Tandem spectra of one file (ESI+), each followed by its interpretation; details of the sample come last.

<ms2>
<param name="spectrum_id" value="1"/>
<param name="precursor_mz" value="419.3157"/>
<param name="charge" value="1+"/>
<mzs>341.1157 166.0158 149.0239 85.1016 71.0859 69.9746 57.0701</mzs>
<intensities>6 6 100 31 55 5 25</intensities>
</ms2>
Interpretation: The ion is best explained as C26H43O4+. tR 0.5 min. Collision energy 35.
Peak formulas, by exact mass: 57.0701 C4H9+; 71.0859 C5H11+; 85.1016 C6H13+; 149.0239 C8H5O3+

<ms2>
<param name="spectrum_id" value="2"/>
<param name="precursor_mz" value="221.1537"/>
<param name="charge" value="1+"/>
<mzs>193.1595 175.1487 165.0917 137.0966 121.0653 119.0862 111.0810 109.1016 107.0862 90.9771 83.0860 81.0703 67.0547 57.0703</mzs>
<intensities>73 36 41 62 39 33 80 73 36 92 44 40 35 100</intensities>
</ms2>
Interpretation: Ion formula C14H21O2+; adduct and structure open. tR 0.6 min. Collision energy 35.
Peak formulas, by exact mass: 57.0703 C4H9+; 67.0547 C5H7+; 81.0703 C6H9+; 83.0860 C6H11+; 107.0862 C8H11+; 109.1016 C8H13+; 111.0810 C7H11O+; 119.0862 C9H11+; 121.0653 C8H9O+; 137.0966 C9H13O+ (C5H8O lost); 165.0917 C10H13O2+ (C4H8 lost); 175.1487 C13H19+ (CH2O2 lost); 193.1595 C13H21O+ (CO lost)

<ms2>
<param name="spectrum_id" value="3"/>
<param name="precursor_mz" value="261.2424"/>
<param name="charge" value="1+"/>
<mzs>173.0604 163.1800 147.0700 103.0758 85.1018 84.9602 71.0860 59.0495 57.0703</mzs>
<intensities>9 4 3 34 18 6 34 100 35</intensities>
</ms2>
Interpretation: C15H33O3+; most likely C15H32O3 as [M+H]+. No structure assigned. Likely class: Organooxygen compounds. tR 0.6 min. Collision energy 35.
Peak formulas, by exact mass: 57.0703 C4H9+; 59.0495 C3H7O+; 71.0860 C5H11+; 85.1018 C6H13+; 103.0758 C5H11O2+
Candidates for C15H32O3 [M+H]+, with the chance of each: 1-[2-(2-methoxyethoxy)ethoxy]decane, CCCCCCCCCCOCCOCCOC 45%; not listed 55%

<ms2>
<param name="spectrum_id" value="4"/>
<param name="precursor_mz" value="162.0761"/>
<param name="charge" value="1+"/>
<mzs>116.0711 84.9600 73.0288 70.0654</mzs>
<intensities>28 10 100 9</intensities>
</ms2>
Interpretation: Ion formula C6H12NO4+; adduct and structure open. tR 0.5 min. Collision energy 35.
Peak formulas, by exact mass: 70.0654 C4H8N+ (C2H4O4 lost); 73.0288 C3H5O2+ (C3H7NO2 lost); 116.0711 C5H10NO2+ (CH2O2 lost)

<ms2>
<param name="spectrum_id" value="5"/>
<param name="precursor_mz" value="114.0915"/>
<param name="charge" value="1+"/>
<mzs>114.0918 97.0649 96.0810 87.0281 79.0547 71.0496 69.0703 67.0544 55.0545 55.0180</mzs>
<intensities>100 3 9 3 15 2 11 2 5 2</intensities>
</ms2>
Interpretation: Ion formula C6H12NO+; adduct and structure open. tR 0.6 min. Collision energy 35.
Peak formulas, by exact mass: 55.0180 C3H3O+ (C3H9N lost); 55.0545 C4H7+ (C2H5NO lost); 67.0544 C5H7+ (CH5NO lost); 69.0703 C5H9+ (CH3NO lost); 71.0496 C4H7O+ (C2H5N lost); 79.0547 C6H7+ (H2O + NH3 lost); 96.0810 C6H10N+ (H2O lost); 97.0649 C6H9O+ (NH3 lost); 114.0918 C6H12NO+ precursor

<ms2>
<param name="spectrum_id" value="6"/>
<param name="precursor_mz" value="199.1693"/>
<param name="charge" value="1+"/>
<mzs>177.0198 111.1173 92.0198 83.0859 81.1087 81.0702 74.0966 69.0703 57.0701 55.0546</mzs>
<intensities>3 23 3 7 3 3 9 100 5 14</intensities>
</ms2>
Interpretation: Ion formula C12H23O2+; adduct and structure open. tR 0.6 min. Collision energy 35.
Peak formulas, by exact mass: 55.0546 C4H7+; 57.0701 C4H9+; 69.0703 C5H9+; 83.0859 C6H11+; 111.1173 C8H15+ (C4H8O2 lost)

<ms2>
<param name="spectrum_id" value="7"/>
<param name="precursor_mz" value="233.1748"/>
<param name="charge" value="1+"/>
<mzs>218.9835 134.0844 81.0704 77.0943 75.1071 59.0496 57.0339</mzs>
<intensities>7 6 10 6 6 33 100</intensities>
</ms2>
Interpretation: Ion formula C12H25O4+; adduct and structure open. tR 0.5 min. Collision energy 35.
Peak formulas, by exact mass: 57.0339 C3H5O+; 59.0496 C3H7O+; 81.0704 C6H9+
Candidates, with the chance of each: C=CCOCC(C)OCC(C)OCC(C)O as [M+H]+ 5%; Tetrapropylene glycol, CC(O)COC(C)COC(C)COC(C)CO as [M+H-H2O]+ 5%; not listed 90%

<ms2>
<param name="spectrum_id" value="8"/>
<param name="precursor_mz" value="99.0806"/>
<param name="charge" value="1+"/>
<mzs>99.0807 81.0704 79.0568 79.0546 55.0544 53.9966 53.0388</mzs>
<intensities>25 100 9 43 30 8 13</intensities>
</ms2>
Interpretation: C6H11O+; most likely C6H10O as [M+H]+. No structure assigned. tR 0.5 min. Collision energy 35.
Peak formulas, by exact mass: 53.0388 C4H5+ (C2H6O lost); 55.0544 C4H7+ (C2H4O lost); 81.0704 C6H9+ (H2O lost); 99.0807 C6H11O+ precursor
Candidates, with the chance of each: Cyclohexanone, O=C1CCCCC1 as [M+H]+ 9%; Cyclohexane-1,2-diol, OC1CCCCC1O as [M+H-H2O]+ 4%; 5-Hexene-2-one, C=CCCC(C)=O as [M+H]+ 4%; 4-Hexenal, CC=CCCC=O as [M+H]+ 3%; 2-methylcyclopentanone, CC1CCCC1=O as [M+H]+ 3%; not listed 77%

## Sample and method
Source: Vibrio cholerae
Mass spectrometer: Thermo Fusion Orbitrap
Method: rp pos
Strain: N16961 background
Material: bacterial cells
Sample: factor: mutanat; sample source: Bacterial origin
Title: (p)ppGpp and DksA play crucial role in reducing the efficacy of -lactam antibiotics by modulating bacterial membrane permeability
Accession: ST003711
